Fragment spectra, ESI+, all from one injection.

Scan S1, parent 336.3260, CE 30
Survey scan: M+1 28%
MAJOR (>25%): 81.0707 [C6H9+] 95.0862 [C7H11+] 109.1018 [C8H13+] 319.2997 [C22H39O+ loss of NH3] 83.0864 [C6H11+] 69.0708 [C5H9+] 97.1019 [C7H13+] 67.0551 [C5H7+] 123.1174 [C9H15+] 121.1017 [C9H13+] 135.1172 [C10H15+] 111.1174 [C8H15+] 57.0708 [C4H9+] 301.2890 [C22H37+ loss of H2O + NH3] 320.3032 | MODERATE (5-25%): 100.0764 [C5H10NO+] 55.0551 [C4H7+] 114.0921 [C6H12NO+] 107.0861 [C8H11+] 133.1015 [C10H13+] 161.1331 [C12H17+] 149.1328 [C11H17+] 137.1327 [C10H17+] 147.1172 [C11H15+] 71.0863 [C5H11+] 93.0707 [C7H9+] 97.0654 [C6H9O+] 128.1077 [C7H14NO+]
Annotation: C22H42NO+; most likely C22H41NO as [M+H]+. No structure assigned. Elutes at 23.1 min.

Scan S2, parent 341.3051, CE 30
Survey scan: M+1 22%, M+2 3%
MAJOR (>25%): 341.3056 [C21H41O3+ precursor] 57.0708 [C4H9+] 71.0864 [C5H11+] 85.1021 [C6H13+] | MODERATE (5-25%): 95.0862 [C7H11+] 57.0344 [C3H5O+] 109.1019 [C8H13+] 81.0707 [C6H9+] 83.0864 [C6H11+] 97.1020 [C7H13+] 69.0709 [C5H9+] 123.1172 [C9H15+] 111.1174 [C8H15+] 285.2793 [C18H37O2+ loss of C3H4O] 67.0549 [C5H7+] 103.0760 [C5H11O2+] | MINOR (<5%): 72.0895 137.1328 [C10H17+] 55.0549 [C4H7+] 58.0740 89.0606 110.1055 53.0031 270.0009 267.2690 125.0962 111.0816 68.9616
Annotation: Lipid MG 18:0 (C21H42O4, [M+H-H2O]+); chains and positions are not fixed. Elutes at 22.7 min.

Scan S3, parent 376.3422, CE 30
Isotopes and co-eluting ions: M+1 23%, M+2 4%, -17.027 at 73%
MAJOR (>25%): 341.3054 [C21H41O3+ loss of H2O + NH3] 71.0864 [C5H11+] 95.0862 [C7H11+] 57.0708 [C4H9+] 85.1021 [C6H13+] 97.1018 [C7H13+] 109.1019 [C8H13+] 342.3087 | MODERATE (5-25%): 267.2688 [C18H35O+] 81.0707 [C6H9+] 83.0865 [C6H11+] 123.1175 [C9H15+] 111.1175 [C8H15+] 285.2796 [C18H37O2+ loss of C3H9NO2] 137.1329 [C10H17+] 69.0707 [C5H9+] 67.0551 [C5H7+] 268.2720 | MINOR (<5%): 99.1173 [C7H15+] 249.2580 [C18H33+] 286.2821 96.0896 55.0549 151.1484 57.0343 110.1049 75.0448 98.1051
Annotation: Lipid MG 18:0 (C21H42O4, [M+NH4]+); chains and positions are not fixed. Elutes at 22.9 min.

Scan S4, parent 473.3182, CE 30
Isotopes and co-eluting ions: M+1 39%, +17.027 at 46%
MAJOR (>25%): 361.1930 [C21H30O3P+] 305.1298 362.1959 | MODERATE (5-25%): 417.2564 [C25H38O3P+ loss of C4H8] 418.2597 249.0684 [C13H14O3P+] | MINOR (<5%): 306.1325 361.2387 57.0708 153.0918 361.1585 97.0658 321.3069 74.0955
Annotation: C29H46O3P+; most likely C29H45O3P as [M+H]+. No structure assigned. Class: Benzene and substituted derivatives. Elutes at 24.4 min.
Chance of each structure for C29H45O3P [M+H]+: 0.25 CC(C)(C)c1ccc(OP(C)(=O)Oc2ccc(C(C)(C)C)cc2C(C)(C)C)c(C(C)(C)C)c1; 0.14 bis(2,4-ditert-butylphenyl) methyl phosphite, COP(Oc1ccc(C(C)(C)C)cc1C(C)(C)C)Oc1ccc(C(C)(C)C)cc1C(C)(C)C; 0.11 Cc1cc(C(C)(C)C)c(OP(O)Oc2ccc(C(C)(C)C)cc2C(C)(C)C)c(C(C)(C)C)c1; 0.50 something else

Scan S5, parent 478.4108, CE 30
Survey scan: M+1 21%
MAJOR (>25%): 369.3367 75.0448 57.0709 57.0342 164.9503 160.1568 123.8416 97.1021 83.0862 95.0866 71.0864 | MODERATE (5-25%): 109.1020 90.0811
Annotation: No annotation. Elutes at 25.5 min.

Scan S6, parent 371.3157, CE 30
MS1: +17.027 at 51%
MAJOR (>25%): 101.0605 [C5H9O2+] 129.0551 [C6H9O3+] 147.0658 [C6H11O4+] 111.0446 [C6H7O2+] 184.9699 91.0582 285.0087 248.8999 226.9678 109.1015 [C8H13+] 266.9113 | MODERATE (5-25%): 57.0708 [C4H9+]
Annotation: C22H43O4+; most likely C22H42O4 as [M+H]+. No structure assigned. Elutes at 24.9 min.
Chance of each structure for C22H42O4 [M+H]+: 0.12 Di(2-ethylhexyl) adipate, CCCCC(CC)COC(=O)CCCCC(=O)OCC(CC)CCCC; 0.12 Dioctyl adipate, CCCCCCCCOC(=O)CCCCC(=O)OCCCCCCCC; 0.09 dioctan-2-yl hexanedioate, CCCCCCC(C)OC(=O)CCCCC(=O)OC(C)CCCCCC; 0.07 6-hexadecan-7-yloxy-6-oxohexanoic acid, CCCCCCCCCC(CCCCCC)OC(=O)CCCCC(=O)O; 0.60 something else

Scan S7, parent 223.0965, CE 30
MAJOR (>25%): 149.0236 [C8H5O3+ loss of C4H10O] 97.0082 87.0449 [C4H7O2+] 177.0549 [C10H9O3+ loss of C2H6O] 159.9695 | MODERATE (5-25%): 89.0605 [C4H9O2+] 141.9588 113.9642 139.0548 [C11H7+ loss of CH8O4] 151.0970 150.0268 107.0710 [C4H11O3+] 101.0966 207.1592 200.9725 133.0862 177.9568 202.0165 | MINOR (<5%): 165.0551 [C9H9O3+ loss of C3H6O] 72.9380 158.9729 155.9754 131.9745 178.0578 57.0708 209.0817 163.0392 140.9617
Annotation: The ion is C12H15O4+. Elutes at 24.6 min.
Chance of each structure for C12H14O4 [M+H]+: 0.26 Diethyl phthalate, CCOC(=O)c1ccccc1C(=O)OCC; 0.04 Monobutyl phthalate, CCCCOC(=O)c1ccccc1C(=O)O; 0.70 something else

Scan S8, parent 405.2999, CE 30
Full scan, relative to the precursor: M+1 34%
MAJOR (>25%): 71.0864 [C5H11+] 149.0238 [C8H5O3+] 57.0709 [C4H9+] | MODERATE (5-25%): 85.1016 [C6H13+] 97.0655 [C6H9O+] 223.0631 169.0868 [C9H13O3+] 99.0448 [C5H7O2+] 106.8927 122.8379 212.0068 65.0388 [C5H5+] 99.9006 71.0506
Annotation: C25H41O4+; most likely C25H40O4 as [M+H]+. No structure assigned. Elutes at 24.5 min.
Chance of each structure for C25H40O4 [M+H]+: 0.30 1-O-propyl 2-O-tetradecyl benzene-1,2-dicarboxylate, CCCCCCCCCCCCCCOC(=O)c1ccccc1C(=O)OCCC; 0.14 CC(C)CCCCCCOC(=O)c1ccccc1C(=O)OCCCCCC(C)C; 0.05 2-O-nonyl 1-O-octyl benzene-1,2-dicarboxylate, CCCCCCCCCOC(=O)c1ccccc1C(=O)OCCCCCCCC; 0.03 2-O-(4-methylpentyl) 1-O-undecyl benzene-1,2-dicarboxylate, CCCCCCCCCCCOC(=O)c1ccccc1C(=O)OCCCC(C)C; 0.48 something else

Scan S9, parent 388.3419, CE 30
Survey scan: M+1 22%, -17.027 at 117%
MAJOR (>25%): 147.0655 [C6H11O4+] 129.0551 [C6H9O3+] 101.0604 [C5H9O2+] 111.0447 [C6H7O2+] | MODERATE (5-25%): 98.9845 97.0653 [C6H9O+] 71.0859 [C5H11+] 133.0863 109.1015 [C8H13+] 149.0250
Annotation: The ion is C22H46NO4+. Elutes at 24.9 min.

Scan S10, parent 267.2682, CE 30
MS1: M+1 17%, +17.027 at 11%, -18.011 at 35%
MAJOR (>25%): 57.0708 [C4H9+] 95.0865 [C7H11+] 81.0704 [C6H9+] 59.0500 [C3H7O+] 167.0562 109.1020 [C8H13+] 83.0864 [C6H11+] 98.9850 67.0550 [C5H7+] 123.1170 [C9H15+] 85.1018 [C6H13+] 69.0706 [C5H9+] 195.1019 97.1018 [C7H13+] 225.0406 209.1042 71.0862 [C5H11+] 163.0292
Annotation: The ion is C18H35O+. Class: Fatty Acyls. Elutes at 22.8 min.

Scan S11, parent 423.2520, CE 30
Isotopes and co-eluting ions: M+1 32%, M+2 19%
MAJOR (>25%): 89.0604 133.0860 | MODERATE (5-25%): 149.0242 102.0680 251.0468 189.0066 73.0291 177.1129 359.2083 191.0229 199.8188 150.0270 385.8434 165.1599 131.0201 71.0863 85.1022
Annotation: No confident match or formula. Elutes at 25.8 min.

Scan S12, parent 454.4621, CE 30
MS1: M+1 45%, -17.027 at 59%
MAJOR (>25%): 69.0706 [C5H9+] 109.1022 [C8H13+] 111.1177 [C8H15+] 97.1023 [C7H13+] 83.0864 [C6H11+] 123.1173 [C9H15+] 95.0861 [C7H11+] 151.1488 [C11H19+] 125.1330 [C9H17+] 71.0861 [C5H11+] 85.1019 [C6H13+] 93.0552 296.7054 211.0005 163.9893 | MODERATE (5-25%): 53.0787 57.0343 [C3H5O+]
Annotation: The ion is C29H60NO2+. Elutes at 25.3 min.

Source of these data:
Study organism: Reticulitermes speratus
MS platform: Q Exactive
Run details: tissue: Queen food; isolate: QF_MT552; organism: Reticulitermes speratus
